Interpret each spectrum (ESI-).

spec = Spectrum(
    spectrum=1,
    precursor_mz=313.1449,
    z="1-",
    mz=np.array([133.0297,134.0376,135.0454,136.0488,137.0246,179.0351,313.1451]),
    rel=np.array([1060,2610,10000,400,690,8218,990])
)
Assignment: Likely formula C19H22O4 ([M-H]-, ion C19H21O4-). Collision energy 27.5.
Peak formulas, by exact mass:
  133.0297 = C8H5O2-
  134.0376 = C8H6O2-•
  135.0454 = C8H7O2-
  137.0246 = C7H5O3-
  179.0351 = C9H7O4-
  313.1451 = C19H21O4- precursor

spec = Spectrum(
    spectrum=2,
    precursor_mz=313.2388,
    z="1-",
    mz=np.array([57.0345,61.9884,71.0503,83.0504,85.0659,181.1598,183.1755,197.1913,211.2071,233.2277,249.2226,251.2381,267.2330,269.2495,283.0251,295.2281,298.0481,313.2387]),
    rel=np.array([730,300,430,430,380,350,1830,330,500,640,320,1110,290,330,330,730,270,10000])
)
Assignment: Ion formula C18H33O4-; adduct and structure open. Collision energy 27.5.
Peak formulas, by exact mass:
  57.0345 = C3H5O-
  71.0503 = C4H7O-
  83.0504 = C5H7O-
  85.0659 = C5H9O-
  181.1598 = C12H21O-
  183.1755 = C12H23O-
  197.1913 = C13H25O-
  211.2071 = C14H27O-
  233.2277 = C17H29-
  249.2226 = C17H29O-
  251.2381 = C17H31O-
  267.2330 = C17H31O2-
  269.2495 = C17H33O2-
  295.2281 = C18H31O3-
  313.2387 = C18H33O4- precursor

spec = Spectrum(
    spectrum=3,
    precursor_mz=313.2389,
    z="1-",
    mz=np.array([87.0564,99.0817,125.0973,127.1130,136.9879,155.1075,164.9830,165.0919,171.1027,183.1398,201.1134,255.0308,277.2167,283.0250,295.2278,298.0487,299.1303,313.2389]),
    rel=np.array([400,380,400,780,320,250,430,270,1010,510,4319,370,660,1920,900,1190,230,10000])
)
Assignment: Ion formula C18H33O4-; adduct and structure open. Likely class: Fatty Acyls. Collision energy 27.5.
Peak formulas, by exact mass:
  99.0817 = C6H11O-
  125.0973 = C8H13O-
  127.1130 = C8H15O-
  155.1075 = C9H15O2-
  165.0919 = C10H13O2-
  171.1027 = C9H15O3-
  183.1398 = C11H19O2-
  201.1134 = C10H17O4-
  295.2278 = C18H31O3-
  313.2389 = C18H33O4- precursor

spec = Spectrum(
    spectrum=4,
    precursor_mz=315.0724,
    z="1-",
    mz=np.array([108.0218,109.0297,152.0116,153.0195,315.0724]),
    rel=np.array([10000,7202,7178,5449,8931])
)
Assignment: Likely formula C13H16O9 ([M-H]-, ion C13H15O9-). Collision energy 27.5.
Peak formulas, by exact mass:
  108.0218 = C6H4O2-•
  109.0297 = C6H5O2-
  152.0116 = C7H4O4-•
  153.0195 = C7H5O4-
  315.0724 = C13H15O9- precursor
Structure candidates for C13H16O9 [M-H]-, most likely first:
  gentisic acid 5-O-beta-glucoside, O=C(O)c1cc(OC2OC(CO)C(O)C(O)C2O)ccc1O (0.15)
  Protocatechuic acid 4-O-beta-glucoside, O=C(O)c1ccc(OC2OC(CO)C(O)C(O)C2O)c(O)c1 (0.04)
  2,3-dihydroxybenzoic acid 3-O-glucoside, O=C(O)c1cccc(OC2OC(CO)C(O)C(O)C2O)c1O (0.03)
  2,5-dihydroxybenzoic acid 2-O-glucoside, O=C(O)c1cc(O)ccc1OC1OC(CO)C(O)C(O)C1O (0.03)
  something else (0.75)

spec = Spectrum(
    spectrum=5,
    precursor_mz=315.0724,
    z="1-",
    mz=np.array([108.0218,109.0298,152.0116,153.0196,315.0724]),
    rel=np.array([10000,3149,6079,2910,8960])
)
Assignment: Likely formula C13H16O9 ([M-H]-, ion C13H15O9-). Collision energy 27.5.
Peak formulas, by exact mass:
  108.0218 = C6H4O2-•
  109.0298 = C6H5O2-
  152.0116 = C7H4O4-•
  153.0196 = C7H5O4-
  315.0724 = C13H15O9- precursor
Structure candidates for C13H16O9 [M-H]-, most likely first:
  gentisic acid 5-O-beta-glucoside, O=C(O)c1cc(OC2OC(CO)C(O)C(O)C2O)ccc1O (0.15)
  Protocatechuic acid 4-O-beta-glucoside, O=C(O)c1ccc(OC2OC(CO)C(O)C(O)C2O)c(O)c1 (0.04)
  2,3-dihydroxybenzoic acid 3-O-glucoside, O=C(O)c1cccc(OC2OC(CO)C(O)C(O)C2O)c1O (0.03)
  2,5-dihydroxybenzoic acid 2-O-glucoside, O=C(O)c1cc(O)ccc1OC1OC(CO)C(O)C(O)C1O (0.03)
  something else (0.75)

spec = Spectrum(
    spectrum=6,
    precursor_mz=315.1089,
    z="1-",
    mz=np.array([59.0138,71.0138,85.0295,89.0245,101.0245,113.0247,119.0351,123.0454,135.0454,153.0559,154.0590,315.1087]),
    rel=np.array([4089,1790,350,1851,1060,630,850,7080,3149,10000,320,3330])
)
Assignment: Likely formula C14H20O8 ([M-H]-, ion C14H19O8-). Collision energy 27.5.
Peak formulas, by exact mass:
  59.0138 = C2H3O2-
  71.0138 = C3H3O2-
  89.0245 = C3H5O3-
  101.0245 = C4H5O3-
  113.0247 = C5H5O3-
  119.0351 = C4H7O4-
  123.0454 = C7H7O2-
  135.0454 = C8H7O2-
  153.0559 = C8H9O3-
  315.1087 = C14H19O8- precursor
Structure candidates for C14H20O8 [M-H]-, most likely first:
  2-Hydroxy-4-(2-hydroxyethyl)phenyl-beta-D-glucopyranoside, OCCc1ccc(OC2OC(CO)C(O)C(O)C2O)c(O)c1 (0.10)
  Cimidahurinine, OCCc1ccc(O)c(OC2OC(CO)C(O)C(O)C2O)c1 (0.05)
  something else (0.85)

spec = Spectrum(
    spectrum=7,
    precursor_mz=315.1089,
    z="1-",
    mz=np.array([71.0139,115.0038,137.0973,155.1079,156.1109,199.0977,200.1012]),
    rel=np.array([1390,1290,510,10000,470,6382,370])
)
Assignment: Likely formula C14H20O8 ([M-H]-, ion C14H19O8-). Collision energy 27.5.
Peak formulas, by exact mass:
  71.0139 = C3H3O2-
  115.0038 = C4H3O4-
  137.0973 = C9H13O-
  155.1079 = C9H15O2-
  199.0977 = C10H15O4-

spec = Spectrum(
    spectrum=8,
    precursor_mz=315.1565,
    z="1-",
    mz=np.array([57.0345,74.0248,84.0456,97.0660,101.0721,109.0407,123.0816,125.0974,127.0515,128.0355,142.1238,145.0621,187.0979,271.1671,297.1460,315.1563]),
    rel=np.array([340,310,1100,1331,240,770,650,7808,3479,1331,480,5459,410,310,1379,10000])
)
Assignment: Likely formula C14H24N2O6 ([M-H]-, ion C14H23N2O6-). Collision energy 27.5.
Peak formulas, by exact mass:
  57.0345 = C3H5O-
  84.0456 = C4H6NO-
  97.0660 = C6H9O-
  109.0407 = C5H5N2O-
  123.0816 = C8H11O-
  125.0974 = C8H13O-
  127.0515 = C5H7N2O2-
  128.0355 = C5H6NO3-
  142.1238 = C8H16NO-
  145.0621 = C5H9N2O3-
  187.0979 = C9H15O4-
  297.1460 = C14H21N2O5-
  315.1563 = C14H23N2O6- precursor
Structure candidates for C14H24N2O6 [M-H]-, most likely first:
  NC(=O)CCC(NC(=O)CCCCCCCC(=O)O)C(=O)O (in silico) (0.23)
  something else (0.77)

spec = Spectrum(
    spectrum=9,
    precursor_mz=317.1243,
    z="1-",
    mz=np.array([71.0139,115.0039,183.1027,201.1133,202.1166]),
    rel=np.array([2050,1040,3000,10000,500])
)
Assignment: Ion formula C14H21O8-; adduct and structure open. Collision energy 27.5.
Peak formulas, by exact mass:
  71.0139 = C3H3O2-
  115.0039 = C4H3O4-
  183.1027 = C10H15O3-
  201.1133 = C10H17O4-

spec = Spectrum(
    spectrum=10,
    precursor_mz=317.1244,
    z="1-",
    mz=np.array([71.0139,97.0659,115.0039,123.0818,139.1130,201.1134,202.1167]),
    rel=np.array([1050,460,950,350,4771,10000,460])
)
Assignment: Ion formula C14H21O8-; adduct and structure open. Collision energy 27.5.
Peak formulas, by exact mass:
  71.0139 = C3H3O2-
  97.0659 = C6H9O-
  115.0039 = C4H3O4-
  139.1130 = C9H15O-
  201.1134 = C10H17O4-

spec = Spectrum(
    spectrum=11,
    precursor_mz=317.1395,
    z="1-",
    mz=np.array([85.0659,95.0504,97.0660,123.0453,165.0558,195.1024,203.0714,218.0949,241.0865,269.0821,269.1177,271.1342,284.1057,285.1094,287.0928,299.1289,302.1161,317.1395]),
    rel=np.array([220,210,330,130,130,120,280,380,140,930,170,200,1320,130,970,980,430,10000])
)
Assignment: Ion formula C18H21O5-; adduct and structure open. Collision energy 27.5.
Peak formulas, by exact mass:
  85.0659 = C5H9O-
  95.0504 = C6H7O-
  97.0660 = C6H9O-
  123.0453 = C7H7O2-
  165.0558 = C9H9O3-
  195.1024 = C11H15O3-
  203.0714 = C12H11O3-
  218.0949 = C13H14O3-•
  241.0865 = C15H13O3-
  269.0821 = C16H13O4-
  271.1342 = C17H19O3-
  284.1057 = C17H16O4-•
  287.0928 = C16H15O5-
  299.1289 = C18H19O4-
  302.1161 = C17H18O5-•
  317.1395 = C18H21O5- precursor

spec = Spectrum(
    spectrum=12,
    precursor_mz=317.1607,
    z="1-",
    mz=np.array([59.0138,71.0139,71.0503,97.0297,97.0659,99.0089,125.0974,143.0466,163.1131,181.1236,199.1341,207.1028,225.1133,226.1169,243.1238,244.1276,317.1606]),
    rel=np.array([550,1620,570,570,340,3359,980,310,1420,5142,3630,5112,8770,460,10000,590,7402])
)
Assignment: Ion formula C15H25O7-; adduct and structure open. Collision energy 27.5.
Peak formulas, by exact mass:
  59.0138 = C2H3O2-
  71.0139 = C3H3O2-
  71.0503 = C4H7O-
  97.0297 = C5H5O2-
  99.0089 = C4H3O3-
  125.0974 = C8H13O-
  163.1131 = C11H15O-
  181.1236 = C11H17O2-
  199.1341 = C11H19O3-
  207.1028 = C12H15O3-
  225.1133 = C12H17O4-
  243.1238 = C12H19O5-
  317.1606 = C15H25O7- precursor

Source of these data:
Study organism: Leonurus japonicus
MS platform: Q Exactive
Dataset: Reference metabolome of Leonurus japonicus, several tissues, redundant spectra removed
